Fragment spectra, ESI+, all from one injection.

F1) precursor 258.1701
241.144:22[C13H21O4+] 223.133:37[C13H19O3+] 207.102:8 205.122:9[C13H17O2+] 195.138:10[C12H19O2+] 183.102:13[C10H15O3+] 181.086:9[C10H13O3+] 165.092:10[C10H13O2+] 163.112:9[C11H15O+] 153.091:8[C9H13O2+] 139.075:9[C8H11O2+] 125.097:10[C8H13O+] 123.081:11[C8H11O+] 119.086:10[C9H11+] 113.060:100[C6H9O2+] 111.081:45[C7H11O+] 109.102:13[C8H13+] 109.065:13[C7H9O+] 99.044:16[C5H7O2+] 97.065:11[C6H9O+] 95.086:15[C7H11+] 81.070:9[C6H9+]
Composition C13H24NO4+; not identified further. Observed at 3.5 min.

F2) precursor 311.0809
311.081:100[C12H15N4O4S+ precursor] 266.911:3 248.901:10 245.104:19[C12H13N4O2+] 218.023:10[C6H8N3O4S+] 174.900:4 173.058:3 158.007:3 157.080:5 157.015:3 156.077:73[C6H10N3O2+] 156.011:60[C6H6NO2S+] 155.069:5 127.050:2[C5H7N2O2+] 123.080:2 123.042:2 110.060:3[C6H8NO+] 108.045:27[C6H6NO+] 101.060:4 92.049:13[C6H6N+] 84.960:3 68.050:5
Neutral formula C12H14N4O4S ([M+H]+); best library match Sulfadimethoxine, SMILES COc1nc(NS(=O)(=O)c2ccc(N)cc2)cc(OC)n1. Alternative with the same formula: Sulfadoxine (COc1ncnc(NS(=O)(=O)c2ccc(N)cc2)c1OC). Class: Benzenoids > Benzene and substituted derivatives. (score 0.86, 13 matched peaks). Observed at 3.4 min.

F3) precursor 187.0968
169.086:18[C9H13O3+] 164.983:85 163.940:36 153.091:23 151.076:27[C9H11O2+] 141.091:29[C8H13O2+] 128.951:28 125.096:22[C8H13O+] 123.081:100[C8H11O+] 119.975:27 117.959:21 116.952:24 113.964:24 113.023:25[C5H5O3+] 111.081:24[C7H11O+] 109.065:32[C7H9O+] 105.935:18 95.086:51[C7H11+] 90.948:17 81.070:51[C6H9+] 79.054:19[C6H7+] 55.935:37
Composition C9H15O4+; not identified further. Observed at 1.2 min.
Ranked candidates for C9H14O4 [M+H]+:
0.10 5-(2-Methylpropyl)tetrahydro-2-oxo-3-furancarboxylic acid, CC(C)CC1CC(C(=O)O)C(=O)O1
0.05 1,1-Cyclopentanediacetic acid, O=C(O)CC1(CC(=O)O)CCCC1
0.03 CCC1(O)CC2CC(=O)OC2C1O
0.82 none of these

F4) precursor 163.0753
163.075:100[C10H11O2+ precursor] 146.060:23 145.065:21[C10H9O+] 136.076:24 134.082:22 127.039:21 123.081:23 122.060:25 119.975:22 118.968:19 117.959:30 116.952:19 105.070:56[C8H9+] 105.034:79[C7H5O+] 99.044:18[C5H7O2+] 89.060:31 85.029:87[C4H5O2+] 84.960:39 75.044:18[C3H7O2+] 74.060:27 69.034:40[C4H5O+] 57.070:32
Composition C10H11O2+; not identified further. Observed at 1.3 min.
Ranked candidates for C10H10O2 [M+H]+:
0.23 Benzoylacetone, CC(=O)CC(=O)c1ccccc1
0.03 4-phenyl-1,6-dioxaspiro[2.3]hexane, c1ccc(C2COC23CO3)cc1
0.74 none of these

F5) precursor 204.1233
187.097:60[C9H15O4+] 170.089:11 169.086:78[C9H13O3+] 163.940:32 151.075:35[C9H11O2+] 141.091:52[C8H13O2+] 137.060:11[C8H9O2+] 128.951:23 127.076:11[C7H11O2+] 125.097:21[C8H13O+] 123.081:100[C8H11O+] 111.044:13[C6H7O2+] 109.065:61[C7H9O+] 107.086:13[C8H11+] 97.101:21[C7H13+] 95.086:19[C7H11+] 95.013:11[C5H3O2+] 83.086:16[C6H11+] 81.070:37[C6H9+] 81.034:14[C5H5O+] 79.054:15[C6H7+] 76.076:12
Composition C9H18NO4+; not identified further. Observed at 1.0 min.

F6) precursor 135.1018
126.955:3 119.049:3 118.065:5 113.047:3 109.065:7 108.081:5 108.045:3 107.086:7 107.061:4 95.086:3 93.070:4 91.054:74 90.948:7 89.964:4 89.060:16[C4H9O2+] 79.054:5 74.068:5 73.065:100[C4H9O+] 73.029:7[C3H5O2+] 72.937:3 59.050:7[C3H7O+] 55.935:12
Ion C6H15O3+, likely [M+H]+ of C6H14O3; structure open. Likely class: Organooxygen compounds. Observed at 1.8 min.
Ranked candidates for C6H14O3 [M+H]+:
0.63 2-(2-Ethoxyethoxy)ethanol, CCOCCOCCO
0.37 none of these

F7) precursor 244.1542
211.133:26 209.118:19[C12H17O3+] 193.123:22 183.102:12[C10H15O3+] 169.086:100[C9H13O3+] 167.107:38[C10H15O2+] 165.127:15[C11H17O+] 149.096:16[C10H13O+] 147.117:13[C11H15+] 139.112:12[C9H15O+] 135.081:16[C9H11O+] 127.076:14[C7H11O2+] 125.096:17[C8H13O+] 123.117:15[C9H15+] 123.081:55[C8H11O+] 121.101:23[C9H13+] 113.060:14[C6H9O2+] 109.065:62[C7H9O+] 107.086:17[C8H11+] 99.044:18[C5H7O2+] 95.086:17[C7H11+] 85.065:12[C5H9O+]
Composition C12H22NO4+; not identified further. Observed at 3.0 min.

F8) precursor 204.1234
189.113:19 187.097:52[C9H15O4+] 181.951:13 169.086:70[C9H13O3+] 163.940:43 151.076:41[C9H11O2+] 143.107:13[C8H15O2+] 141.091:57[C8H13O2+] 137.060:13[C8H9O2+] 135.946:17 128.951:31 127.076:12[C7H11O2+] 125.096:27[C8H13O+] 123.081:100[C8H11O+] 109.065:58[C7H9O+] 107.086:12[C8H11+] 97.101:19[C7H13+] 95.086:31[C7H11+] 95.013:22[C5H3O2+] 83.086:11[C6H11+] 81.070:32[C6H9+] 76.076:19
Composition C9H18NO4+; not identified further. Observed at 0.3 min.

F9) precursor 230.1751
213.168:18 213.113:8 212.165:100[C12H22NO2+] 195.139:12[C12H19O2+] 184.170:8[C11H22NO+] 177.128:7[C12H17O+] 167.143:7[C11H19O+] 166.159:28[C11H20N+] 153.091:10[C9H13O2+] 149.133:28[C11H17+] 137.096:7[C9H13O+] 121.101:9[C9H13+] 111.081:7[C7H11O+] 109.102:8[C8H13+] 107.086:8[C8H11+] 105.963:6 97.065:20[C6H9O+] 95.086:13[C7H11+] 93.070:9[C7H9+] 83.086:12[C6H11+] 81.070:8[C6H9+] 69.070:9[C5H9+]
Ion C12H24NO3+, likely [M+H]+ of C12H23NO3; structure open. Likely class: Fatty Acyls. Observed at 3.5 min.
Ranked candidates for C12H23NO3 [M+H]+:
0.21 12-amino-12-oxododecanoic acid, NC(=O)CCCCCCCCCCC(=O)O (in silico)
0.79 none of these

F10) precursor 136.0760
136.076:83[C8H10NO+ precursor] 128.951:30 120.044:7[C7H6NO+] 111.969:7 110.060:24[C6H8NO+] 109.101:7 109.076:11 109.065:18[C7H9O+] 108.081:7[C7H10N+] 96.044:7[C5H6NO+] 95.086:15 95.060:8 95.049:8[C6H7O+] 94.065:6[C6H8N+] 92.058:8 91.054:100[C7H7+] 89.964:7 81.070:19[C6H9+] 79.054:7[C6H7+] 73.065:28 67.055:10[C5H7+] 55.935:18
Composition C8H10NO+; not identified further. Observed at 1.2 min.

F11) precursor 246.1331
246.134:24[C11H20NO5+ precursor] 229.107:12[C11H17O5+] 224.927:64 211.133:32 206.917:12 193.123:43 183.139:14 175.112:15 169.086:100[C9H13O3+] 151.112:15[C10H15O+] 147.117:19 135.081:27[C9H11O+] 125.096:15[C8H13O+] 124.087:30 123.117:20[C9H15+] 123.081:29[C8H11O+] 111.044:15[C6H7O2+] 109.102:14[C8H13+] 109.065:98[C7H9O+] 107.086:26[C8H11+] 101.060:11[C5H9O2+] 81.070:20[C6H9+]
Ion C11H20NO5+, likely [M+NH4]+ of C11H16O5; structure open. Observed at 3.0 min.

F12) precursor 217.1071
217.107:65[C10H17O5+ precursor] 201.113:16 200.129:42 199.097:13[C10H15O4+] 195.003:12 183.102:28 181.087:13[C10H13O3+] 176.972:14 173.081:76[C8H13O4+] 156.074:9 155.107:11[C9H15O2+] 155.070:100[C8H11O3+] 151.076:11[C9H11O2+] 137.097:12[C9H13O+] 129.055:15[C6H9O3+] 123.081:14[C8H11O+] 111.044:77[C6H7O2+] 101.060:14[C5H9O2+] 89.060:12[C4H9O2+] 83.049:15[C5H7O+] 81.070:10[C6H9+] 55.055:15[C4H7+]
Tentative composition C10H17O5+. Observed at 2.7 min.

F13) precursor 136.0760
136.076:72[C8H10NO+ precursor] 128.951:33 120.045:9[C7H6NO+] 119.061:7 111.969:7 110.060:22[C6H8NO+] 109.076:16 109.065:20[C7H9O+] 108.081:7[C7H10N+] 95.086:10 95.049:8[C6H7O+] 94.065:9[C6H8N+] 93.070:9[C7H9+] 92.058:8 91.054:100[C7H7+] 89.060:7 82.065:10[C5H8N+] 81.070:22[C6H9+] 79.055:11[C6H7+] 73.065:42 67.055:19[C5H7+] 55.935:23
Composition C8H10NO+; not identified further. Observed at 0.4 min.

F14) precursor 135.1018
118.065:5 109.065:6 108.081:6 107.086:6 107.061:5 105.034:4 94.065:4 93.070:6 91.054:68 90.972:3 90.948:8 89.964:6 89.060:16[C4H9O2+] 81.070:4[C6H9+] 80.050:3 79.054:4 74.068:6 73.065:100[C4H9O+] 73.029:7[C3H5O2+] 72.937:3 59.050:7[C3H7O+] 55.935:14
Ion C6H15O3+, likely [M+H]+ of C6H14O3; structure open. Likely class: Organooxygen compounds. Observed at 0.8 min.
Ranked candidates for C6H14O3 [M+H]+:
0.62 2-(2-Ethoxyethoxy)ethanol, CCOCCOCCO
0.38 none of these

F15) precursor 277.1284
243.123:1 203.092:4[C9H15O5+] 185.045:2 171.138:11 158.053:9 157.050:100[C7H9O4+] 157.014:3 139.003:5 133.050:14[C5H9O4+] 129.018:10[C5H5O4+] 115.039:5[C5H7O3+] 105.018:6[C3H5O4+] 99.081:1 99.044:1 97.065:1 90.977:3 87.008:1 80.948:3 57.070:1
[M+H]+ of Triethyl citrate (C12H20O7); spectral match. CCOC(=O)CC(O)(CC(=O)OCC)C(=O)OCC. (Organic acids and derivatives / Carboxylic acids and derivatives). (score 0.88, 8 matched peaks). Observed at 3.7 min.

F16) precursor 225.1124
225.111:26[C12H17O4+ precursor] 207.138:23 207.102:18[C12H15O3+] 167.070:25[C9H11O3+] 165.055:83[C9H9O3+] 162.007:19 161.969:35 155.070:17[C8H11O3+] 149.096:20[C10H13O+] 141.959:41 123.081:21[C8H11O+] 121.065:64[C8H9O+] 114.956:20 113.964:38 109.101:17[C8H13+] 107.086:20[C8H11+] 95.086:18[C7H11+] 93.070:100[C7H9+] 90.977:46 84.960:17 60.081:26 58.066:27
Ion C12H17O4+, likely [M+H]+ of C12H16O4; structure open. Observed at 2.1 min.

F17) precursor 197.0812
197.081:12[C10H13O4+ precursor] 179.107:14 179.070:27[C10H11O3+] 155.975:17 151.039:62[C8H7O3+] 145.050:39[C6H9O4+] 139.076:12[C8H11O2+] 137.096:15 137.060:15[C8H9O2+] 129.979:13 127.039:54[C6H7O3+] 125.060:20[C7H9O2+] 113.964:14 109.101:15[C8H13+] 107.086:13[C8H11+] 97.028:16[C5H5O2+] 95.086:16[C7H11+] 95.049:13[C6H7O+] 85.029:100[C4H5O2+] 81.070:13[C6H9+] 73.029:32[C3H5O2+] 69.034:14[C4H5O+]
C10H13O4+ fits the precursor and fragments; [M+H]+ of C10H12O4. Structure not assigned. Observed at 0.3 min.

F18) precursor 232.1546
216.123:9[C10H18NO4+] 215.128:14[C11H19O4+] 215.092:10 210.899:29 208.955:12 197.118:15[C11H17O3+] 187.883:21 179.107:11[C11H15O2+] 157.086:13[C8H13O3+] 151.075:13[C9H11O2+] 139.076:15[C8H11O2+] 137.096:14[C9H13O+] 123.081:26[C8H11O+] 115.075:10[C6H11O2+] 113.060:9[C6H9O2+] 109.101:18[C8H13+] 101.060:17[C5H9O2+] 99.044:41[C5H7O2+] 97.065:100[C6H9O+] 95.086:25[C7H11+] 81.070:10[C6H9+] 79.055:11[C6H7+]
Ion C11H22NO4+, likely [M+NH4]+ of C11H18O4; structure open. Observed at 3.2 min.

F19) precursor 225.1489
207.138:31[C13H19O2+] 181.050:25 167.071:26[C9H11O3+] 165.055:76 161.969:39 159.969:30 149.096:22[C10H13O+] 141.959:41 123.081:30[C8H11O+] 121.101:30[C9H13+] 121.065:40[C8H9O+] 117.980:25 113.964:63 111.044:22[C6H7O2+] 109.101:26[C8H13+] 93.070:100[C7H9+] 91.054:23[C7H7+] 90.977:36 84.960:23 81.070:22[C6H9+] 79.054:25[C6H7+] 58.066:41
Ion C13H21O3+, likely [M+H]+ of C13H20O3; structure open. Observed at 0.7 min.

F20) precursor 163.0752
163.075:59[C10H11O2+ precursor] 146.081:28 145.065:24[C10H9O+] 136.076:35 134.081:50 119.975:28 118.967:26 117.959:42 117.070:25[C9H9+] 117.055:27 116.952:23 105.935:23 105.070:31[C8H9+] 105.034:63[C7H5O+] 97.028:42[C5H5O2+] 85.029:100[C4H5O2+] 84.960:34 74.060:35 69.034:85[C4H5O+] 57.070:25 57.034:28[C3H5O+] 55.935:23
Composition C10H11O2+; not identified further. Observed at 0.2 min.

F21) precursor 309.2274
282.905:5 252.890:6 246.904:7 193.884:6 167.107:6[C10H15O2+] 148.121:5 123.081:9[C8H11O+] 123.042:7 117.091:12[C6H13O2+] 115.075:5[C6H11O2+] 104.044:4 101.060:6[C5H9O2+] 89.060:6[C4H9O2+] 59.050:100[C3H7O+] 57.034:5[C3H5O+] 51.980:4
Ion C15H33O6+, likely [M+H]+ of C15H32O6; structure open. Likely class: Organooxygen compounds. Observed at 3.1 min.
Ranked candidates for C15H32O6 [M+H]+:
0.28 PPG (5), CC(O)COC(C)COC(C)COC(C)COC(C)CO
0.08 CC(O)COCC(C)OC(C)COCC(C)OC(C)CO
0.04 CC(O)COC(C)COCC(C)OCC(C)OCC(C)O
0.03 OCCCOCCCOCCCOCCCOCCCO
0.57 none of these

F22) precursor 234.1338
234.133:11[C10H20NO5+ precursor] 218.111:10 217.107:100[C10H17O5+] 216.123:19[C10H18NO4+] 212.897:10 210.899:7 199.097:12[C10H15O4+] 193.931:6 189.881:10 173.081:48[C8H13O4+] 157.086:9[C8H13O3+] 155.070:36[C8H11O3+] 129.055:10[C6H9O3+] 125.096:7[C8H13O+] 113.964:8 113.060:6[C6H9O2+] 111.081:8[C7H11O+] 111.044:29[C6H7O2+] 101.060:8[C5H9O2+] 90.976:7 89.060:6[C4H9O2+] 84.081:7
Composition C10H20NO5+; not identified further. Observed at 2.7 min.

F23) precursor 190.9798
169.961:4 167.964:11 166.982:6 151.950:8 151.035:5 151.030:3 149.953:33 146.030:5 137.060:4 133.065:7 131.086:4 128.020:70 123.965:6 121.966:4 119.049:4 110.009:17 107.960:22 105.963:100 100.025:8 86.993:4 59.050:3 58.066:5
Unknown. Observed at 2.9 min.

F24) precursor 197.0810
197.081:16[C10H13O4+ precursor] 179.107:15 179.071:35[C10H11O3+] 155.974:19 151.039:79[C8H7O3+] 145.050:45[C6H9O4+] 137.097:18 137.060:14[C8H9O2+] 127.039:60[C6H7O3+] 125.060:35[C7H9O2+] 123.081:19[C8H11O+] 113.964:14 109.101:16[C8H13+] 99.044:13[C5H7O2+] 97.028:15[C5H5O2+] 95.086:19[C7H11+] 95.049:16[C6H7O+] 93.070:14[C7H9+] 85.029:100[C4H5O2+] 81.070:17[C6H9+] 73.029:41[C3H5O2+] 69.034:18[C4H5O+]
Level 4: C10H12O4 | [M+H]+. Observed at 1.0 min.

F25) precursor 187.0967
169.086:16[C9H13O3+] 164.983:93 163.940:38 153.091:26 151.075:32[C9H11O2+] 141.091:23[C8H13O2+] 128.951:24 125.096:24[C8H13O+] 123.081:100[C8H11O+] 119.975:31 118.967:18 117.959:23 116.952:18 113.964:23 113.023:21[C5H5O3+] 109.065:41[C7H9O+] 105.935:25 95.086:47[C7H11+] 83.086:20[C6H11+] 81.070:40[C6H9+] 79.054:21[C6H7+] 55.935:32
Ion C9H15O4+, likely [M+H]+ of C9H14O4; structure open. Observed at 0.6 min.

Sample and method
Instrument: Q Exactive
Study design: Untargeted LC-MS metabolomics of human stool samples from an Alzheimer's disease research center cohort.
Run type: blank
Project: U19 Stanford ADRC Samples
